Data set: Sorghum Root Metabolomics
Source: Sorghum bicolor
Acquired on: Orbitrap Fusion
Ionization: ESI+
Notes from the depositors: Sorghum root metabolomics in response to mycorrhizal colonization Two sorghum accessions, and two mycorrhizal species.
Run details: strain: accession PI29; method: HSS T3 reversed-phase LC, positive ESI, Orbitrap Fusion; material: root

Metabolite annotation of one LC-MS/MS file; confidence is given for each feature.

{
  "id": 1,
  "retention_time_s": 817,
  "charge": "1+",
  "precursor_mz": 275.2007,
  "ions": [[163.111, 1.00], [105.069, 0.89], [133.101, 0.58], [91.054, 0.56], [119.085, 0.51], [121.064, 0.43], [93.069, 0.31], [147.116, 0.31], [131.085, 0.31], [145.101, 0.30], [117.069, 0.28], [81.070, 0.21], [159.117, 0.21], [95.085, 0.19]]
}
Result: Composition C18H27O2+; not identified further. Estimated probability 1.00.
Peak assignments: 81.070 C6H9+ | 91.054 C7H7+ | 93.069 C7H9+ | 95.085 C7H11+ | 105.069 C8H9+ | 117.069 C9H9+ | 119.085 C9H11+ | 121.064 C8H9O+ | 131.085 C10H11+ | 133.101 C10H13+ | 145.101 C11H13+ | 147.116 C11H15+ | 159.117 C12H15+ | 163.111 C11H15O+

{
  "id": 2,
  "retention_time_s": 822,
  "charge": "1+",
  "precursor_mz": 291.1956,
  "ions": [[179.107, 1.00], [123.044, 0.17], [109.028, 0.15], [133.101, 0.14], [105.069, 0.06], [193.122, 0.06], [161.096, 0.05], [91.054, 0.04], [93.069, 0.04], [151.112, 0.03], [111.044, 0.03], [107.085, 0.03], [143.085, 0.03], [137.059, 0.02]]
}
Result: Composition C18H27O3+; not identified further. Estimated probability 1.00.
Peak assignments: 91.054 C7H7+ | 105.069 C8H9+ | 109.028 C6H5O2+ | 123.044 C7H7O2+ | 133.101 C10H13+ | 161.096 C11H13O+ | 179.107 C11H15O2+ | 193.122 C12H17O2+ (loss of C6H10O)

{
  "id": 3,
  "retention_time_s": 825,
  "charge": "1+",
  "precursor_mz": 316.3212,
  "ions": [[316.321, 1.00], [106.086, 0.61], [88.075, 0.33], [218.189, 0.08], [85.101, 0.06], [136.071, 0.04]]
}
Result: Composition C19H42NO2+; not identified further. Estimated probability 1.00.
Peak assignments: 85.101 C6H13+ | 316.321 precursor

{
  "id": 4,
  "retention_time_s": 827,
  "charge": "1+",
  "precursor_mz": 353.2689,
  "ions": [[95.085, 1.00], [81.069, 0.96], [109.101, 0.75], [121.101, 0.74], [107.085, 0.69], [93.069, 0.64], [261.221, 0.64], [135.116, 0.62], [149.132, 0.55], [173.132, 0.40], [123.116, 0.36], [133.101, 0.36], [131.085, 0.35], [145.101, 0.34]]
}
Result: Lipid MG 18:3 (C21H36O4, [M+H]+); chains and positions are not fixed. Estimated probability 0.92.
Peak assignments: 81.069 C6H9+ | 93.069 C7H9+ | 95.085 C7H11+ | 107.085 C8H11+ | 109.101 C8H13+ | 121.101 C9H13+ | 123.116 C9H15+ | 131.085 C10H11+ | 133.101 C10H13+ | 135.116 C10H15+ | 145.101 C11H13+ | 149.132 C11H17+ | 173.132 C13H17+ | 261.221 C18H29O+ (loss of C3H8O3)

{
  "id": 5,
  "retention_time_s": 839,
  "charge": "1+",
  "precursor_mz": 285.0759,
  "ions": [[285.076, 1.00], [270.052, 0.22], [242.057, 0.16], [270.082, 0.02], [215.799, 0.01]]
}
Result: Composition C16H13O5+; not identified further. Possibly formed in the source. Estimated probability 1.00.
Peak assignments: 242.057 C14H10O4+• | 270.052 C15H10O5+• | 285.076 precursor

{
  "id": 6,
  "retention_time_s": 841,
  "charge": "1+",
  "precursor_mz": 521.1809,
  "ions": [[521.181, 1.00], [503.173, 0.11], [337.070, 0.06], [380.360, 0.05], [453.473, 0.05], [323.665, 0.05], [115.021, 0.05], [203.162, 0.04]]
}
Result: No confident match or formula.

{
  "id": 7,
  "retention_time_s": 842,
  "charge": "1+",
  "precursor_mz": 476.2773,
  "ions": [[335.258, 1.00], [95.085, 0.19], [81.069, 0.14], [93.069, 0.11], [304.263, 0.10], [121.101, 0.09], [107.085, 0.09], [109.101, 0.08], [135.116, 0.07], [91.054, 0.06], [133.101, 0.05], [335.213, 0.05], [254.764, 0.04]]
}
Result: Lipid: LPE 18:3 (C23H42NO7P, [M+H]+).
Peak assignments: 81.069 C6H9+ | 91.054 C7H7+ | 93.069 C7H9+ | 95.085 C7H11+ | 107.085 C8H11+ | 109.101 C8H13+ | 121.101 C9H13+ | 133.101 C10H13+ | 135.116 C10H15+ | 304.263 C20H34NO+

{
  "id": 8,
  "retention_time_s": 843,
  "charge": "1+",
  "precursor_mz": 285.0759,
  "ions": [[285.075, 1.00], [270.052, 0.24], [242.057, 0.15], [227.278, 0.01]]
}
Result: Composition C16H13O5+; not identified further. Possibly formed in the source. Estimated probability 0.99.
Peak assignments: 242.057 C14H10O4+• | 270.052 C15H10O5+• | 285.075 precursor

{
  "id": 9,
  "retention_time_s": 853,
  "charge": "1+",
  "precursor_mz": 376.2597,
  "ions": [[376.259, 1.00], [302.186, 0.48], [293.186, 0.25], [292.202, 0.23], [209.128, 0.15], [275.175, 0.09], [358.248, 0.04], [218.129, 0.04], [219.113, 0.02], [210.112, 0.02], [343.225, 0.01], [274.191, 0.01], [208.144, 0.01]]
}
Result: Composition C21H34N3O3+; not identified further. Estimated probability 0.93.
Peak assignments: 209.128 C11H17N2O2+ | 210.112 C11H16NO3+ | 218.129 C12H16N3O+ | 219.113 C12H15N2O2+ | 275.175 C16H23N2O2+ | 292.202 C16H26N3O2+ (loss of C5H8O) | 293.186 C16H25N2O3+ (loss of C5H9N) | 302.186 C17H24N3O2+ (loss of C4H10O) | 358.248 C21H32N3O2+ (loss of H2O) | 376.259 precursor

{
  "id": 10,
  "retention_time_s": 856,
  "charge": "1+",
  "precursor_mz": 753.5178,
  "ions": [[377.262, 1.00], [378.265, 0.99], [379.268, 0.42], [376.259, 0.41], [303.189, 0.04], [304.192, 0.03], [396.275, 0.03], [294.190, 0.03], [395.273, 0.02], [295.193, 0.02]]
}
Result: Not annotated.

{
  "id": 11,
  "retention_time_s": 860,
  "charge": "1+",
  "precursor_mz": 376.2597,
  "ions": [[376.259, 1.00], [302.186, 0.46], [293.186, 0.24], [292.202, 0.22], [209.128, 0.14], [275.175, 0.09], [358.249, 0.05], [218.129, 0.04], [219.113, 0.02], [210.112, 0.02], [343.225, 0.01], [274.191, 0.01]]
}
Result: Composition C21H34N3O3+; not identified further. Estimated probability 0.93.
Peak assignments: 209.128 C11H17N2O2+ | 210.112 C11H16NO3+ | 218.129 C12H16N3O+ | 219.113 C12H15N2O2+ | 275.175 C16H23N2O2+ | 292.202 C16H26N3O2+ (loss of C5H8O) | 293.186 C16H25N2O3+ (loss of C5H9N) | 302.186 C17H24N3O2+ (loss of C4H10O) | 358.249 C21H32N3O2+ (loss of H2O) | 376.259 precursor

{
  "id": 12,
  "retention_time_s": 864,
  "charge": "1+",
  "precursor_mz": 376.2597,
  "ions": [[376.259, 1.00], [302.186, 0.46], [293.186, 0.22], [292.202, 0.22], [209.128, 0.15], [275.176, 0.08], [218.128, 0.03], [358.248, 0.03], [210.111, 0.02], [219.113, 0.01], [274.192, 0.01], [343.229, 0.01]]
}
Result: Composition C21H34N3O3+; not identified further. Estimated probability 0.93.
Peak assignments: 209.128 C11H17N2O2+ | 218.128 C12H16N3O+ | 292.202 C16H26N3O2+ (loss of C5H8O) | 293.186 C16H25N2O3+ (loss of C5H9N) | 302.186 C17H24N3O2+ (loss of C4H10O) | 358.248 C21H32N3O2+ (loss of H2O) | 376.259 precursor

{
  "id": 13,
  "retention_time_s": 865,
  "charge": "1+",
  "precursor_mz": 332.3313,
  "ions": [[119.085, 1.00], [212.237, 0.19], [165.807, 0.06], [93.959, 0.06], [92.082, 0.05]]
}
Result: Composition C23H42N+; not identified further. Class: Benzene and substituted derivatives. Estimated probability 1.00.
Peak assignments: 119.085 C9H11+ | 212.237 C14H30N+

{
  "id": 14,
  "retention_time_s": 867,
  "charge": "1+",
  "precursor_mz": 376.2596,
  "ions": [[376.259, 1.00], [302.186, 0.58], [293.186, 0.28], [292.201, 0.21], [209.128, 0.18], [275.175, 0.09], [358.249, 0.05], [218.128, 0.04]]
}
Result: Composition C21H34N3O3+; not identified further. Class: Benzene and substituted derivatives. Estimated probability 0.93.
Peak assignments: 209.128 C11H17N2O2+ | 218.128 C12H16N3O+ | 275.175 C16H23N2O2+ | 292.201 C16H26N3O2+ (loss of C5H8O) | 293.186 C16H25N2O3+ (loss of C5H9N) | 302.186 C17H24N3O2+ (loss of C4H10O) | 358.249 C21H32N3O2+ (loss of H2O) | 376.259 precursor

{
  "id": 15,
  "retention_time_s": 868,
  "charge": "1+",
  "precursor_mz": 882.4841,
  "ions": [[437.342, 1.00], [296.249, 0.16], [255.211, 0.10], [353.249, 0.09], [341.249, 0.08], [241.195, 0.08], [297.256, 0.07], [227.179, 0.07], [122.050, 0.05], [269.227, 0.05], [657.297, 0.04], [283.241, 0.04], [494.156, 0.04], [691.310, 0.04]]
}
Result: Unknown.

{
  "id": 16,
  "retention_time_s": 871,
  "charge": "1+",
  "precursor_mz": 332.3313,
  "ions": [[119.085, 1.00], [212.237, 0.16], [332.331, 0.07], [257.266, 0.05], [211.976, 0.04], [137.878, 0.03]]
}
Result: Composition C23H42N+; not identified further. Estimated probability 1.00.
Peak assignments: 119.085 C9H11+ | 212.237 C14H30N+ | 332.331 precursor

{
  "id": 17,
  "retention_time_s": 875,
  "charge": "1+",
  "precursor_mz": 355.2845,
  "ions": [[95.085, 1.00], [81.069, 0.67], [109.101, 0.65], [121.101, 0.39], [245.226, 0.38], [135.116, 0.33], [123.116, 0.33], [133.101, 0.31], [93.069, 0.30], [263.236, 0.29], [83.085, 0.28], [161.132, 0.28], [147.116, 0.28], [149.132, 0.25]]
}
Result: Likely formula C21H38O4 ([M+H]+, ion C21H39O4+). Class: Fatty Acyls. Estimated probability 0.98.
Peak assignments: 81.069 C6H9+ | 83.085 C6H11+ | 93.069 C7H9+ | 95.085 C7H11+ | 109.101 C8H13+ | 121.101 C9H13+ | 123.116 C9H15+ | 133.101 C10H13+ | 135.116 C10H15+ | 147.116 C11H15+ | 149.132 C11H17+ | 161.132 C12H17+ | 245.226 C18H29+ | 263.236 C18H31O+ (loss of C3H8O3)

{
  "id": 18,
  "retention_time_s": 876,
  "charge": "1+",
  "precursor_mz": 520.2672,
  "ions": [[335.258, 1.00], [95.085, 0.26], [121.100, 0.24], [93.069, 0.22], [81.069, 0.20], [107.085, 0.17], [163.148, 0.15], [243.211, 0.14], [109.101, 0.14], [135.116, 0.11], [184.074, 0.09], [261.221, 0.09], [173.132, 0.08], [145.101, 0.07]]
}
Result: Composition C24H43NO9P+; not identified further. Class: Glycerophospholipids. Estimated probability 0.99.
Peak assignments: 81.069 C6H9+ | 93.069 C7H9+ | 95.085 C7H11+ | 107.085 C8H11+ | 109.101 C8H13+ | 121.100 C9H13+ | 135.116 C10H15+ | 145.101 C11H13+ | 163.148 C12H19+ | 173.132 C13H17+ | 243.211 C18H27+ | 335.258 C21H35O3+

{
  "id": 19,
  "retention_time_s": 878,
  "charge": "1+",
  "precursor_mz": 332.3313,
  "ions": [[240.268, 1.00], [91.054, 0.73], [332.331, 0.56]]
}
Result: Composition C23H42N+; not identified further. Class: Benzene and substituted derivatives. Estimated probability 1.00.
Peak assignments: 91.054 C7H7+ | 240.268 C16H34N+ (loss of C7H8) | 332.331 precursor

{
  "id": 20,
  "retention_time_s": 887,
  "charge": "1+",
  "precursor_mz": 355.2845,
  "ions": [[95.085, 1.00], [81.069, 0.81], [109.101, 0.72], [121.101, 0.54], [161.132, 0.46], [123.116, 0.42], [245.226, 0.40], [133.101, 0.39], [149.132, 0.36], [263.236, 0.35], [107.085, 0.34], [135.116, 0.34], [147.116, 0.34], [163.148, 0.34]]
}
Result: Composition C21H39O4+; not identified further. Estimated probability 1.00.
Peak assignments: 81.069 C6H9+ | 95.085 C7H11+ | 107.085 C8H11+ | 109.101 C8H13+ | 121.101 C9H13+ | 123.116 C9H15+ | 133.101 C10H13+ | 135.116 C10H15+ | 147.116 C11H15+ | 149.132 C11H17+ | 161.132 C12H17+ | 163.148 C12H19+ | 245.226 C18H29+ | 263.236 C18H31O+ (loss of C3H8O3)

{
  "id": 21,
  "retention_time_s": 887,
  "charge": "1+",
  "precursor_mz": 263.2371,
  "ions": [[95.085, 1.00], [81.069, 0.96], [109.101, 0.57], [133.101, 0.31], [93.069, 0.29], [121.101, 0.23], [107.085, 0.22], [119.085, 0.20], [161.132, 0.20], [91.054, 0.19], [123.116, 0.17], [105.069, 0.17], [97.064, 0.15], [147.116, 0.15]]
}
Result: Composition C18H31O+; not identified further. Class: Fatty Acyls. Estimated probability 1.00.
Peak assignments: 81.069 C6H9+ | 91.054 C7H7+ | 93.069 C7H9+ | 95.085 C7H11+ | 97.064 C6H9O+ | 105.069 C8H9+ | 107.085 C8H11+ | 109.101 C8H13+ | 119.085 C9H11+ | 121.101 C9H13+ | 123.116 C9H15+ | 133.101 C10H13+ | 147.116 C11H15+ | 161.132 C12H17+

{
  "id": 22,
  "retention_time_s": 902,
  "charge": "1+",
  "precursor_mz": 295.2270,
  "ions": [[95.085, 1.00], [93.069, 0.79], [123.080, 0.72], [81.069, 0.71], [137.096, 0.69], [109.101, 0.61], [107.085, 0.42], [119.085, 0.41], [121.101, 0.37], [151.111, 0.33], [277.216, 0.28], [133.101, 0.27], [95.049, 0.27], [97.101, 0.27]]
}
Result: Composition C18H31O3+; not identified further. Estimated probability 1.00.
Peak assignments: 81.069 C6H9+ | 93.069 C7H9+ | 95.049 C6H7O+ | 95.085 C7H11+ | 97.101 C7H13+ | 107.085 C8H11+ | 109.101 C8H13+ | 119.085 C9H11+ | 121.101 C9H13+ | 123.080 C8H11O+ | 133.101 C10H13+ | 137.096 C9H13O+ | 151.111 C10H15O+ | 277.216 C18H29O2+ (loss of H2O)

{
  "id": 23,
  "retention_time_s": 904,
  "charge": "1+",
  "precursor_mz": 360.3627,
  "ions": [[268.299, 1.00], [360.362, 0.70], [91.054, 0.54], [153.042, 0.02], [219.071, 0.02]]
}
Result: Composition C25H46N+; not identified further. Class: Benzene and substituted derivatives. Estimated probability 1.00.
Peak assignments: 91.054 C7H7+ | 268.299 C18H38N+ (loss of C7H8) | 360.362 precursor

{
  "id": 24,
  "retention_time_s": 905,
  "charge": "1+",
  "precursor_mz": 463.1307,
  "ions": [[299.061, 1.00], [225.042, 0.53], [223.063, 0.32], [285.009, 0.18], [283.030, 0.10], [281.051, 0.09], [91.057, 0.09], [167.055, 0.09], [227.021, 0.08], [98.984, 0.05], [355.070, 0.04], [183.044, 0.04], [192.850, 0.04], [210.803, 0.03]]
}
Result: Composition C23H22F3N2O3S+; not identified further. Estimated probability 0.92.
Peak assignments: 91.057 C4H11S+ | 281.051 C16H7F2N2O+ | 299.061 C16H9F2N2O2+ | 355.070 C19H13F2N2OS+

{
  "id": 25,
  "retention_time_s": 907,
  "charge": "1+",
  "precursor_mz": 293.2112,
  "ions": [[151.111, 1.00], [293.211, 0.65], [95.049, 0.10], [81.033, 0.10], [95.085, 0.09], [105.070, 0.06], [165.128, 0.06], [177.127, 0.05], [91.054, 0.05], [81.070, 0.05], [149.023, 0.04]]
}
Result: Composition C18H29O3+; not identified further. Estimated probability 1.00.
Peak assignments: 81.033 C5H5O+ | 81.070 C6H9+ | 91.054 C7H7+ | 95.049 C6H7O+ | 95.085 C7H11+ | 105.070 C8H9+ | 151.111 C10H15O+ | 165.128 C11H17O+ | 177.127 C12H17O+ | 293.211 precursor

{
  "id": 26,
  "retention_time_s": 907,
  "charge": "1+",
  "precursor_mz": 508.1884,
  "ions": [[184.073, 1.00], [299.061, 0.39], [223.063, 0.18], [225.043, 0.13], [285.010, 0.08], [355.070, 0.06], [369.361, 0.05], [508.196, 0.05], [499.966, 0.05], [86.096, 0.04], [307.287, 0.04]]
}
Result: No confident match or formula.

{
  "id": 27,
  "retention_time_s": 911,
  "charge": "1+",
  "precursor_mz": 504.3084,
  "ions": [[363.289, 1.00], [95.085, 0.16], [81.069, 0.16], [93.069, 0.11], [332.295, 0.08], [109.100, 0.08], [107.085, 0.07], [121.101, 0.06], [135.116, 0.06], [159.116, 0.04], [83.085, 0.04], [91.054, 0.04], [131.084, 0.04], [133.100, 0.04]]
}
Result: [M+H]+ of LPE 20:3, C25H46NO7P (rule-based lipid annotation).
Peak assignments: 81.069 C6H9+ | 83.085 C6H11+ | 91.054 C7H7+ | 93.069 C7H9+ | 95.085 C7H11+ | 107.085 C8H11+ | 109.100 C8H13+ | 121.101 C9H13+ | 135.116 C10H15+ | 159.116 C12H15+ | 363.289 C23H39O3+

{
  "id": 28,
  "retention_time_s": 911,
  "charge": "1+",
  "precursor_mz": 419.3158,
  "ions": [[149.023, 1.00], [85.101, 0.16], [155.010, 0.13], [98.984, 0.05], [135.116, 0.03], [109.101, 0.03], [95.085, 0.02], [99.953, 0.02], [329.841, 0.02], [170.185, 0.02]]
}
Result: Likely formula C26H42O4 ([M+H]+, ion C26H43O4+). Class: Benzene and substituted derivatives. Estimated probability 0.95.
Structure candidates for C26H42O4 [M+H]+, most likely first: Diisononyl phthalate, CC(C)CCCCCCOC(=O)c1ccccc1C(=O)OCCCCCCC(C)C (30%) | Octyl decyl phthalate, CCCCCCCCCCOC(=O)c1ccccc1C(=O)OCCCCCCCC (4%) | Dinonyl phthalate, CCCCCCCCCOC(=O)c1ccccc1C(=O)OCCCCCCCCC (4%) | something else (62%)
Peak assignments: 85.101 C6H13+ | 149.023 C8H5O3+

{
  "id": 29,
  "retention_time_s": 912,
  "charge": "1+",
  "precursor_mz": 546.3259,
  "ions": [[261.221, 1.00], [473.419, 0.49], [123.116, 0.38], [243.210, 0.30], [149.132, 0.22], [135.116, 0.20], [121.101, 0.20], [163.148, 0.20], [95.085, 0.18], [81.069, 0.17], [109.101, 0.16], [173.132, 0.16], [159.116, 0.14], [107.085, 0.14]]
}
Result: Likely formula C27H44O10 ([M+NH4]+, ion C27H48NO10+). Class: Fatty Acyls. Estimated probability 0.95.
Peak assignments: 81.069 C6H9+ | 95.085 C7H11+ | 107.085 C8H11+ | 109.101 C8H13+ | 121.101 C9H13+ | 123.116 C9H15+ | 135.116 C10H15+ | 149.132 C11H17+ | 159.116 C12H15+ | 163.148 C12H19+ | 173.132 C13H17+ | 243.210 C18H27+ | 261.221 C18H29O+

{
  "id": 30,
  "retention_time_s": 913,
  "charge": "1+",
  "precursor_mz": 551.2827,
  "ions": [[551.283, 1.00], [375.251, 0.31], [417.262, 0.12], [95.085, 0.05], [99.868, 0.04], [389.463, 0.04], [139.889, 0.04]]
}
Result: Composition C27H44NaO10+; not identified further. Estimated probability 0.97.
Peak assignments: 95.085 C7H11+ | 375.251 C23H35O4+ | 417.262 C25H37O5+ | 551.283 precursor

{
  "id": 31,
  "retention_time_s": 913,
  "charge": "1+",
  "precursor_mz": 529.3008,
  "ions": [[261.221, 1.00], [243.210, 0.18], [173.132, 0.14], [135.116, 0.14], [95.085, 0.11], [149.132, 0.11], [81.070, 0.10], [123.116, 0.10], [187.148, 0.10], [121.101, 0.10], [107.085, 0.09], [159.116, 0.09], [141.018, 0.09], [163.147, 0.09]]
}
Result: Likely formula C27H44O10 ([M+H]+, ion C27H45O10+). Class: Fatty Acyls. Estimated probability 0.90.
Peak assignments: 81.070 C6H9+ | 95.085 C7H11+ | 107.085 C8H11+ | 121.101 C9H13+ | 123.116 C9H15+ | 135.116 C10H15+ | 141.018 C6H5O4+ | 149.132 C11H17+ | 159.116 C12H15+ | 163.147 C12H19+ | 173.132 C13H17+ | 187.148 C14H19+ | 243.210 C18H27+ | 261.221 C18H29O+

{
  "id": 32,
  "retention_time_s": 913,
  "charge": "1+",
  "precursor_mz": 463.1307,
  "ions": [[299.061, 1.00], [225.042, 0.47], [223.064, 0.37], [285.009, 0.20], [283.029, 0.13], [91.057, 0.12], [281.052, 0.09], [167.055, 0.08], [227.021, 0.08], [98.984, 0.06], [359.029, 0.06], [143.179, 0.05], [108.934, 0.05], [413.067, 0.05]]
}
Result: Composition C23H22F3N2O3S+; not identified further. Estimated probability 0.92.
Peak assignments: 91.057 C4H11S+ | 281.052 C13H8F3N2O2+ | 283.029 C15H9NO3S+• | 299.061 C16H9F2N2O2+ | 359.029 C17H9F2N2O3S+

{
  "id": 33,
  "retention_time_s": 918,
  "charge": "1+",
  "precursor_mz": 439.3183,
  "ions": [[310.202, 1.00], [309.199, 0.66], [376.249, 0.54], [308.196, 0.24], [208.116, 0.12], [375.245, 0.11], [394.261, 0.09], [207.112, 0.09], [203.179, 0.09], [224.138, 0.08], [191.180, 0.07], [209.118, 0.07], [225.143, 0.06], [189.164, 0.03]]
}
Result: Unknown.
